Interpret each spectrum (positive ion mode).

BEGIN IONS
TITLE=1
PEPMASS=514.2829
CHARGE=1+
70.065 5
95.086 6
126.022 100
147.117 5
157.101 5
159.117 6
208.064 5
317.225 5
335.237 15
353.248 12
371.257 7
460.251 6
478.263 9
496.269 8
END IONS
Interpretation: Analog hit: taurohyocholic acid | CC(CCC(=O)NCCS(=O)(=O)O)C1CCC2C3C(O)C(O)C4CC(O)CCC4(C)C3CCC12C | [M+H-H2O]+ | delta +15.9949 | +O. That gives C26H44NO7S+. The scaffold is a hypothesis. RT = 3.3 min.
Assigned peaks: m/z 95.086 C7H11+; m/z 126.022 C2H8NO3S+; m/z 147.117 C11H15+; m/z 159.117 C12H15+; m/z 208.064 C7H14NO4S+; m/z 335.237 C24H31O+ (C2H13NO6S lost); m/z 353.248 C24H33O2+ (C2H11NO5S lost); m/z 371.257 C24H35O3+ (C2H9NO4S lost); m/z 478.263 C26H40NO5S+ (2 H2O lost)

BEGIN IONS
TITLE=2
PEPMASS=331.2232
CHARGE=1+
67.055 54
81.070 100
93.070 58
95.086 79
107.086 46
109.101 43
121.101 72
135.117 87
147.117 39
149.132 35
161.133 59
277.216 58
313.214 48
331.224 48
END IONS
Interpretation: Formula C19H32O3 ([M+Na]+), rings plus double bonds: 4. No structure assigned. RT = 3.6 min.
Assigned peaks: m/z 67.055 C5H7+; m/z 81.070 C6H9+; m/z 93.070 C7H9+; m/z 95.086 C7H11+; m/z 107.086 C8H11+; m/z 109.101 C8H13+; m/z 121.101 C9H13+; m/z 135.117 C10H15+ (C9H17NaO3 lost); m/z 147.117 C11H15+ (C8H17NaO3 lost); m/z 149.132 C11H17+ (C8H15NaO3 lost); m/z 161.133 C12H17+ (C7H15NaO3 lost); m/z 277.216 C18H29O2+ (CH3NaO lost); m/z 313.214 C19H30NaO2+ (H2O lost); m/z 331.224 precursor

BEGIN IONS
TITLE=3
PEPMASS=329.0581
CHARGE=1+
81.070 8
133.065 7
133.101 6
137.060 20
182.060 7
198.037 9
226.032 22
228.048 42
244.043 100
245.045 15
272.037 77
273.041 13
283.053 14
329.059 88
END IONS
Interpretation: Ion C16H13N2O4S+, likely [M+H]+ of C16H12N2O4S; structure open. Class: Carboxylic acids and derivatives. RT = 3.6 min.
Assigned peaks: m/z 133.065 C9H9O+ (C7H4N2O3S lost); m/z 137.060 C8H9O2+ (C8H4N2O2S lost); m/z 182.060 C12H8NO+ (C4H5NO3S lost); m/z 198.037 C12H8NS+ (C4H5NO4 lost); m/z 226.032 C13H8NOS+ (C3H5NO3 lost); m/z 228.048 C13H10NOS+ (C3H3NO3 lost); m/z 244.043 C13H10NO2S+ (C3H3NO2 lost); m/z 272.037 C14H10NO3S+ (C2H3NO lost); m/z 283.053 C15H11N2O2S+ (CH2O2 lost); m/z 329.059 precursor

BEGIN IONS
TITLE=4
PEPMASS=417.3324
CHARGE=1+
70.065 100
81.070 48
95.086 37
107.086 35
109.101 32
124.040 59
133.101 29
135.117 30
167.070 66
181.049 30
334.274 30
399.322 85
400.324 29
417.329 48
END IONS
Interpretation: Formula C22H44N2O5 ([M+H]+), rings plus double bonds: 2. No structure assigned. RT = 3.7 min.
Assigned peaks: m/z 70.065 C4H8N+; m/z 81.070 C6H9+; m/z 95.086 C7H11+; m/z 107.086 C8H11+; m/z 109.101 C8H13+; m/z 124.040 C6H6NO2+; m/z 133.101 C10H13+; m/z 135.117 C10H15+; m/z 167.070 C9H11O3+; m/z 181.049 C9H9O4+; m/z 334.274 C21H36NO2+ (CH9NO3 lost); m/z 399.322 C22H43N2O4+ (H2O lost); m/z 417.329 precursor

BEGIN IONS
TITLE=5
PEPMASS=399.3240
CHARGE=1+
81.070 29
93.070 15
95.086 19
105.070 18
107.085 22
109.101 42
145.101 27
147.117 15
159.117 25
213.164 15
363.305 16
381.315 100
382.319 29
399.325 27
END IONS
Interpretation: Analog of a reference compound (CC(C)CCCC(C)C1CCC2C3CC4OC45CC(O)CCC5(C)C3CCC12C); mass difference -4.0313, -H4. Formula C27H42O2, [M+H]+. Most simply four fewer hydrogens (two more double bonds or rings), position undetermined. The link is tentative. RT = 3.8 min.
Assigned peaks: m/z 81.070 C6H9+; m/z 93.070 C7H9+; m/z 95.086 C7H11+; m/z 105.070 C8H9+; m/z 107.085 C8H11+; m/z 109.101 C8H13+; m/z 145.101 C11H13+; m/z 147.117 C11H15+; m/z 159.117 C12H15+; m/z 213.164 C16H21+ (C11H22O2 lost); m/z 363.305 C27H39+ (2 H2O lost); m/z 381.315 C27H41O+ (H2O lost); m/z 399.325 precursor

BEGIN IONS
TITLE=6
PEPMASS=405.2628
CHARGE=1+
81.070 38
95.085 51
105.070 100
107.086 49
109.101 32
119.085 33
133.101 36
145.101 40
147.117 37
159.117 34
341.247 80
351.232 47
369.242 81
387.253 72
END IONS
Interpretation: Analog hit: cholic acid | CC(CCC(=O)O)C1CCC2C3C(O)CC4CC(O)CCC4(C)C3CC(O)C12C | [M+H-H2O]+ | delta +13.9793 | +O -H2. That gives C24H37O5+. Treat the relationship as a lead only. RT = 4.2 min.
Assigned peaks: m/z 81.070 C6H9+; m/z 95.085 C7H11+; m/z 105.070 C8H9+; m/z 107.086 C8H11+; m/z 109.101 C8H13+; m/z 119.085 C9H11+; m/z 133.101 C10H13+; m/z 145.101 C11H13+; m/z 147.117 C11H15+; m/z 159.117 C12H15+; m/z 351.232 C24H31O2+ (3 H2O lost); m/z 369.242 C24H33O3+ (2 H2O lost); m/z 387.253 C24H35O4+ (H2O lost)

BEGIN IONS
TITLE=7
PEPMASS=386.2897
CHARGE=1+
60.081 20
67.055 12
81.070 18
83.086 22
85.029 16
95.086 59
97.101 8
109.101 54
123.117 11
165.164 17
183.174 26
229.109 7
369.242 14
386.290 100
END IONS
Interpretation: The ion is C21H40NO5+. RT = 4.5 min.
Assigned peaks: m/z 60.081 C3H10N+; m/z 67.055 C5H7+; m/z 81.070 C6H9+; m/z 83.086 C6H11+; m/z 85.029 C4H5O2+; m/z 95.086 C7H11+; m/z 97.101 C7H13+; m/z 109.101 C8H13+; m/z 123.117 C9H15+; m/z 165.164 C12H21+; m/z 183.174 C12H23O+; m/z 229.109 C11H17O5+ (C10H23N lost); m/z 386.290 precursor

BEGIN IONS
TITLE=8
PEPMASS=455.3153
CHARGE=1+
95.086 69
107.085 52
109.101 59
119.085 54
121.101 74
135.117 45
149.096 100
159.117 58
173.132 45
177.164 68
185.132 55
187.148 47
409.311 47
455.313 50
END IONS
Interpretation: Level 3: related to the [M+H]+ ion of Enoxolone, CC1(C(=O)O)CCC2(C)CCC3(C)C(=C2C1)CC(=O)C1C2(C)CCC(O)C(C)(C)C2CCC13C, with -CH4 (-16.0313 Da). Likely C29H42O4, observed as [M+H]+. Treat the relationship as a lead only. RT = 4.6 min.
Assigned peaks: m/z 95.086 C7H11+; m/z 107.085 C8H11+; m/z 109.101 C8H13+; m/z 119.085 C9H11+; m/z 121.101 C9H13+; m/z 135.117 C10H15+; m/z 149.096 C10H13O+; m/z 159.117 C12H15+; m/z 173.132 C13H17+; m/z 177.164 C13H21+; m/z 187.148 C14H19+; m/z 409.311 C28H41O2+ (CH2O2 lost); m/z 455.313 precursor

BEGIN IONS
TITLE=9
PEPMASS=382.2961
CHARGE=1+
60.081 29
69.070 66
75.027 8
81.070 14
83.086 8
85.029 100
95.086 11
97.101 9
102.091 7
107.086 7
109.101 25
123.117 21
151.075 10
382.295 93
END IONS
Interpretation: The ion is C22H40NO4+. RT = 4.7 min.
Assigned peaks: m/z 60.081 C3H10N+; m/z 69.070 C5H9+; m/z 81.070 C6H9+; m/z 83.086 C6H11+; m/z 85.029 C4H5O2+; m/z 95.086 C7H11+; m/z 97.101 C7H13+; m/z 102.091 C5H12NO+; m/z 107.086 C8H11+; m/z 109.101 C8H13+; m/z 123.117 C9H15+; m/z 151.075 C9H11O2+; m/z 382.295 precursor

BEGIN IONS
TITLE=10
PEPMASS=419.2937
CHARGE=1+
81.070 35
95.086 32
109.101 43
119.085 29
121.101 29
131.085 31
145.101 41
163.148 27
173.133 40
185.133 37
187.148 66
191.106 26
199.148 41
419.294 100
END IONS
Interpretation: The ion is C29H39O2+. RT = 4.7 min.
Assigned peaks: m/z 81.070 C6H9+; m/z 95.086 C7H11+; m/z 109.101 C8H13+; m/z 119.085 C9H11+; m/z 121.101 C9H13+; m/z 131.085 C10H11+; m/z 145.101 C11H13+; m/z 163.148 C12H19+; m/z 173.133 C13H17+; m/z 185.133 C14H17+; m/z 187.148 C14H19+; m/z 191.106 C12H15O2+; m/z 199.148 C15H19+; m/z 419.294 precursor

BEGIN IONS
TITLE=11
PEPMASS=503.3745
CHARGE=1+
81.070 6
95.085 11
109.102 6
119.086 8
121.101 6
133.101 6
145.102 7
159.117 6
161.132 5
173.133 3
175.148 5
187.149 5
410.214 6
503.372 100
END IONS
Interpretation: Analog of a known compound (CC(C(O)C=CC(C)(C)O)C1CCC2(C)C3C(=O)C=C4C(CCC(O)C4(C)C)C3(C)CCC12C); mass difference +30.0106, +CH2O. Likely C31H50O5, observed as [M+H]+. The link is tentative. RT = 4.8 min.
Assigned peaks: m/z 81.070 C6H9+; m/z 95.085 C7H11+; m/z 109.102 C8H13+; m/z 119.086 C9H11+; m/z 121.101 C9H13+; m/z 133.101 C10H13+; m/z 145.102 C11H13+; m/z 159.117 C12H15+; m/z 161.132 C12H17+; m/z 173.133 C13H17+; m/z 175.148 C13H19+; m/z 187.149 C14H19+; m/z 503.372 precursor

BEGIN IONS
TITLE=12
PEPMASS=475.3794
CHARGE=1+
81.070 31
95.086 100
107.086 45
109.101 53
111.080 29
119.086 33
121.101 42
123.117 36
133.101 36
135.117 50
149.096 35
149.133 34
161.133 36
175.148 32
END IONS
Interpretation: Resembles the [M+H]+ spectrum of 22-Hydoxy-2-hopen-1-one (CC(C)(O)C1CCC2(C)C1CCC1(C)C2CCC2C3(C)C(=O)C=CC(C)(C)C3CCC21C, m/z 441.3727); the precursor differs by +H2O2. That gives C30H50O4 ([M+H]+). Suggests two hydroxyls across a double bond. The link is tentative. RT = 5.1 min.
Assigned peaks: m/z 81.070 C6H9+; m/z 95.086 C7H11+; m/z 107.086 C8H11+; m/z 109.101 C8H13+; m/z 119.086 C9H11+; m/z 121.101 C9H13+; m/z 123.117 C9H15+; m/z 133.101 C10H13+; m/z 135.117 C10H15+; m/z 149.096 C10H13O+; m/z 149.133 C11H17+; m/z 161.133 C12H17+; m/z 175.148 C13H19+

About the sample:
Source: Mus musculus
Instrument: Q Exactive
Preparation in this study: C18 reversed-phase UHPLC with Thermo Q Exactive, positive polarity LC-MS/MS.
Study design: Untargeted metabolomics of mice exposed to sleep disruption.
Treatment: sleep disruption (group not specified)
Strain: C57BL/6N
Method: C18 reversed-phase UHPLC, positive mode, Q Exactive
Title: ONR MouseStudy
